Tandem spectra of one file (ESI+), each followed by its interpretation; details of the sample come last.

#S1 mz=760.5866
Vs (50-100%): 184.0723 [C5H15NO4P+]. S (15-50%): 185.0728, 619.5763 [C37H80O4P+]. M (4-15%): 126.0596, 156.9965, 166.0561, 183.8861, 195.0107, 204.0896, 233.0562 [C9H14O5P+], 369.9648, 384.9707, 453.1440, 462.9575, 468.5713, 478.3364, 493.1089, 500.2187, 505.4312, 511.8228, 521.8945, 533.2311, 553.4615, 556.6875, 564.4010 [C29H59NO7P+], 574.3165, 587.4256, 598.8792, 600.8240, 612.9044, 613.8311, 642.1578, 667.0360, 687.7653, 692.3608, 758.5692.
Identity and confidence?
phosphatidylcholine; PC 34:1; C42H82NO8P; [M+H]+. It comes off at 650 s.

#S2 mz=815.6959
Vs (50-100%): 184.0724 [C5H15NO4P+]. M (4-15%): 119.0864 [C9H11+], 129.1033, 141.0994, 154.9782, 155.0946, 185.0729, 207.9948, 241.1216 [C16H17O2+], 244.1411, 268.9014, 279.1602, 341.2908, 355.1447, 378.8062, 386.2017, 390.0756, 394.0716, 453.3344 [C23H50O6P+], 473.2096, 490.2448, 513.2286, 514.8124, 521.5582, 530.6377, 551.1697, 556.5231, 561.1668, 579.6421 [C40H83O+], 627.5343, 629.5460, 638.2099, 686.8053, 709.7924, 754.3907, 777.9513.
Identity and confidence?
SM 42:1;O2, C47H95N2O6P, [M+H]+; sphingomyelin by its class-specific fragments. Sum composition; the individual chains are not resolved. It comes off at 650 s.

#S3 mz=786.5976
Vs (50-100%): 184.0723 [C5H15NO4P+]. S (15-50%): 603.5297, 604.5374 [C35H75NO4P+]. M (4-15%): 71.9075, 173.0556 [C4H14O5P+], 185.0762, 186.0788, 265.2505 [C18H33O+], 282.1814 [C12H29NO4P+], 339.2963, 341.3114, 350.2636, 385.0999, 437.0633, 437.8750, 457.2290, 459.7603, 485.2346, 495.5475 [C34H71O+], 497.2635, 502.0860, 506.8735, 533.7878, 542.1476, 556.9792, 575.2618, 590.4738 [C36H64NO5+], 600.7807, 605.5475 [C39H73O4+], 605.6443, 613.8069, 637.7631, 641.7097, 642.5700, 648.5389, 682.3141.
Identity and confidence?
phosphatidylcholine; PC 36:2; C44H84NO8P; [M+H]+. Sum composition; the individual chains are not resolved. It comes off at 661 s.

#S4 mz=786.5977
Vs (50-100%): 184.0727 [C5H15NO4P+]. S (15-50%): 603.5318 [C39H71O4+], 605.5482 [C39H73O4+]. M (4-15%): 95.0859 [C7H11+], 97.1028, 104.1044, 109.1008 [C8H13+], 111.1126, 124.9951, 146.0932, 185.0744, 204.9948, 281.0722, 319.0410, 339.2861 [C21H39O3+], 341.3034 [C21H41O3+], 345.9707, 425.3139 [C25H46O3P+], 477.3401, 507.3884, 522.0355, 530.8853, 555.2234, 584.1453, 604.5339, 606.5421 [C38H72NO4+], 611.7815, 612.1803, 655.6125 [C41H84O3P+], 662.9405, 670.2473, 786.6023 [precursor].
What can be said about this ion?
Lipid: PC 36:2 (C44H84NO8P, [M+H]+). Sum composition; the individual chains are not resolved. It comes off at 670 s.

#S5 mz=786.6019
Vs (50-100%): 184.0726 [C5H15NO4P+]. S (15-50%): 603.5319 [C39H71O4+], 605.5521. M (4-15%): 124.9995 [C2H6O4P+], 185.0761, 265.2445, 339.2877 [C21H39O3+], 350.2641, 601.5236, 604.5321, 647.6253, 756.1411, 783.5731, 786.5934 [precursor].
Identity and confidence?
Level 3: PC 36:2 | C44H84NO8P | [M+H]+. It comes off at 693 s.

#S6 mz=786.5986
Vs (50-100%): 184.0720 [C5H15NO4P+]. S (15-50%): 603.5345 [C39H71O4+], 605.5471 [C39H73O4+]. M (4-15%): 95.0819, 124.9977, 155.0128, 183.9860, 185.0748, 186.0879 [C5H17NO4P+], 341.3037 [C21H41O3+], 350.2648, 352.2924, 354.2938, 421.2684 [C21H42O6P+], 542.5086, 604.5308 [C38H70NO4+], 645.6121, 729.3852, 786.5950 [precursor].
Identity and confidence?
phosphatidylcholine; PC 36:2; C44H84NO8P; [M+H]+. It comes off at 695 s.

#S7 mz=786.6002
Vs (50-100%): 184.0715 [C5H15NO4P+]. S (15-50%): 603.5306 [C39H71O4+], 605.5477 [C39H73O4+]. M (4-15%): 185.0794 [C9H13O4+], 263.2363 [C18H31O+], 352.2762, 604.5405, 786.5917 [precursor].
What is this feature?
[M+H]+ of PC 36:2, C44H84NO8P (rule-based lipid annotation). Sum composition; the individual chains are not resolved. It comes off at 704 s.

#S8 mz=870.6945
Vs (50-100%): 184.0721 [C5H15NO4P+]. M (4-15%): 60.0350, 109.1008 [C8H13+], 123.1185, 136.9322, 141.0617, 155.0130, 176.0426, 177.1243, 179.1404, 186.0843, 192.1106, 203.1357, 211.0574, 285.0505 [C12H14O6P+], 300.2890 [C18H38NO2+], 306.0065, 344.9280, 413.2076, 422.7858, 508.5508, 510.7164, 512.8731, 547.1547, 559.4009, 569.1160, 589.1002, 617.4990, 639.3324, 685.6123 [C45H81O4+], 687.6232, 688.6317, 705.9861, 785.3918, 799.3862, 843.4630.
Annotation?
Lipid: PC 42:2 (C50H96NO8P, [M+H]+). Only the total of carbons and double bonds is known. It comes off at 707 s.

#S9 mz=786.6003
Vs (50-100%): 184.0732 [C5H15NO4P+]. S (15-50%): 605.5501 [C39H73O4+]. M (4-15%): 146.9831 [C4H4O4P+], 185.0741, 339.2882 [C21H39O3+], 603.5308 [C39H71O4+], 604.5364 [C35H75NO4P+], 605.6110, 647.6296 [C43H83O3+], 786.6008 [precursor].
Identity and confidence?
Composition C44H85NO8P+; not identified further. Confidence 0.98. It comes off at 725 s.

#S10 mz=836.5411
Vs (50-100%): 184.0735, 651.5357. S (15-50%): 207.9980, 341.3043 [C21H41O3+], 577.5134, 652.5345, 653.5491 [C43H73O4+], 655.5762. M (4-15%): 109.1004 [C8H13+], 117.0729, 120.0898, 133.1041, 144.0794 [C10H10N+], 173.1286, 185.0741, 263.2344 [C18H31O+], 278.9739, 297.2543 [C22H33+], 361.1632, 398.2719, 402.2880, 477.3723, 575.4993 [C37H67O4+], 576.4837 [C32H66NO7+], 578.5106 [C36H68NO4+], 579.5253, 595.3481, 654.5472 [C42H72NO4+], 654.6240, 693.6166, 747.4771 [C46H68O6P+], 778.6008, 779.6152, 798.9683, 834.5213, 836.5328 [precursor].
Annotation?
Level 3: PS 40:6 | C46H78NO10P | [M+H]+. It comes off at 742 s.

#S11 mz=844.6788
Vs (50-100%): 184.0726 [C5H15NO4P+]. S (15-50%): 659.5953 [C43H79O4+], 661.6117 [C43H81O4+]. M (4-15%): 123.1182, 135.1145, 151.1469 [C11H19+], 162.9851, 173.0790 [C8H13O4+], 185.0741, 186.0778, 197.9440 [C2HNO8P+], 204.0981, 264.2700 [C18H34N+], 274.0957, 298.1747 [C12H29NO5P+], 307.0201, 339.2990, 362.1550, 364.1613, 446.0374, 536.4944, 648.5939 [C41H78NO4+], 651.5574, 656.5649, 657.5752, 657.6274 [C41H86O3P+], 658.5811, 660.5988, 661.6958, 662.6113, 755.5061, 774.9122, 782.5876, 784.5933, 802.5276, 844.6704 [precursor].
What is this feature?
[M+H]+ of PC 40:1, C48H94NO8P (rule-based lipid annotation). It comes off at 746 s.

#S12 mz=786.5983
Vs (50-100%): 184.0724 [C5H15NO4P+]. S (15-50%): 603.5350 [C39H71O4+], 605.5491 [C39H73O4+]. M (4-15%): 185.0769, 341.2990, 604.5358.
Annotation?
Fragments are those of a phosphatidylcholine. Mass fits PC 36:2, C44H84NO8P, as [M+H]+. Sum composition; the individual chains are not resolved. It comes off at 757 s.

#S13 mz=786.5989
Vs (50-100%): 184.0724 [C5H15NO4P+]. S (15-50%): 605.5469 [C39H73O4+]. M (4-15%): 185.0779, 603.5335 [C39H71O4+], 786.5950 [precursor].
Which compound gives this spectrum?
Level 3: PC 36:2 | C44H84NO8P | [M+H]+. It comes off at 759 s.

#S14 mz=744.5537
Vs (50-100%): 184.0718 [C5H15NO4P+]. S (15-50%): 603.5309 [C39H71O4+], 604.5384 [C35H75NO4P+], 605.5456. M (4-15%): 107.0471, 107.0862 [C8H11+], 123.1151 [C9H15+], 131.0850 [C10H11+], 139.1605, 153.1256 [C10H17O+], 183.0478, 185.0743, 186.0760, 190.1651, 191.1791 [C14H23+], 195.0008, 215.1450, 252.2866, 262.2527 [C18H32N+], 264.0995, 265.2484, 308.2945 [C20H38NO+], 313.2749, 337.2755, 339.2774, 353.2196, 385.2733, 529.5153 [C33H69O4+], 598.1588, 601.5128, 602.5323, 606.5538, 704.4497, 722.0189, 742.4401, 742.5561.
Annotation?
Composition C41H79NO8P+; not identified further. Likely class: Glycerophospholipids. Confidence 0.97. It comes off at 769 s.

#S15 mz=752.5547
Vs (50-100%): 184.0720 [C5H15NO4P+]. S (15-50%): 361.2744 [C23H37O3+]. M (4-15%): 121.0994, 148.9967, 156.0132, 165.0012, 191.1792 [C14H23+], 203.1799 [C15H23+], 282.2827, 307.3051, 347.2826, 362.2763, 364.2540, 365.3007, 371.2946 [C25H39O2+], 385.2727, 387.2944, 389.3094, 421.3177, 443.2763, 549.4773, 549.4959 [C32H70O4P+], 550.5582, 569.4478 [C30H66O7P+], 573.4778, 577.5132, 578.5233, 578.7852, 579.5203, 609.4773, 611.5349 [C41H71O3+], 613.5600, 615.5585, 686.0184, 694.5183 [C40H73NO6P+], 697.4750.
What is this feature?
Tentative composition C43H79NO7P+. Likely class: Glycerophospholipids. Confidence 0.75. It comes off at 778 s.

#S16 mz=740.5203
Vs (50-100%): 599.4999 [C39H67O4+]. S (15-50%): 184.0717 [C5H15NO4P+], 313.2740 [C19H37O3+], 600.5052, 601.4964 [C35H70O5P+], 603.5462. M (4-15%): 93.0703 [C7H9+], 95.0855 [C7H11+], 121.1017 [C9H13+], 147.1174 [C11H15+], 163.1542, 164.0146, 165.0063, 175.1485 [C13H19+], 185.0756, 185.1406, 186.0788, 193.0495 [C10H9O4+], 201.1717, 232.1730, 239.2322, 241.1959 [C18H25+], 257.2362, 264.2775, 282.2775 [C18H36NO+], 314.2808, 315.2843, 330.2749, 367.2878, 419.2571, 441.2421 [C23H38O6P+], 549.4844 [C35H65O4+], 596.6119, 602.5264, 603.5250, 682.3742.
Annotation?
Composition C41H75NO8P+; not identified further. Likely class: Glycerophospholipids. Confidence 0.99. It comes off at 789 s.

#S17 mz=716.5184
Vs (50-100%): 184.0719 [C5H15NO4P+], 575.5020 [C37H67O4+]. S (15-50%): 306.2740, 576.5025, 577.5237, 578.5005. M (4-15%): 95.0854 [C7H11+], 98.9828 [H4O4P+], 109.1037, 110.1017, 119.0865 [C9H11+], 124.1231, 147.1150, 149.1300, 154.1320, 179.1909, 191.0333 [C10H7O4+], 195.1039, 204.0983, 221.2184, 223.0961 [C12H15O4+], 245.2307, 263.2328, 264.2616, 265.2590, 298.2952, 313.2814, 339.2956, 479.3427, 536.5172 [C38H66N+], 578.5599, 581.5989, 590.2028, 605.5950, 631.6157, 643.5054 [C37H72O6P+].
What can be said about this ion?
Composition C39H75NO8P+; not identified further. Likely class: Glycerophospholipids. Confidence 0.99. It comes off at 789 s.

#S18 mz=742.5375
Vs (50-100%): 184.0721 [C5H15NO4P+], 601.5159 [C39H69O4+]. S (15-50%): 599.4982, 602.5172, 603.5278, 605.5464 [C39H73O4+]. M (4-15%): 93.0718, 109.1037, 111.9640, 135.1285, 146.9849 [C4H4O4P+], 147.1295, 153.1256 [C10H17O+], 155.0057, 164.0108 [C4H7NO4P+], 165.1239, 165.1725, 185.0757, 247.2389, 263.2312, 267.2690 [C18H35O+], 306.2785 [C20H36NO+], 307.2792, 310.3175, 313.2686, 332.2950 [C22H38NO+], 337.2701 [C21H37O3+], 338.2715, 341.2965, 387.3918, 459.2567, 504.9305, 600.5085 [C35H71NO4P+], 604.5276 [C38H70NO4+], 645.4557, 703.4323.
What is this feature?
Composition C41H77NO8P+; not identified further. Confidence 0.99. It comes off at 797 s.

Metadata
Organism or sample type: Homo sapiens
Acquired on: maXis
Preparation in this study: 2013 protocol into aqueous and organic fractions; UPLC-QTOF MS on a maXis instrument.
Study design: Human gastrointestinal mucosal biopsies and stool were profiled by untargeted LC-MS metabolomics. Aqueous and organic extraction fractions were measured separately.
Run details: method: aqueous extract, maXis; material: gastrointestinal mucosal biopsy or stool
Project: Human dataset
Accession: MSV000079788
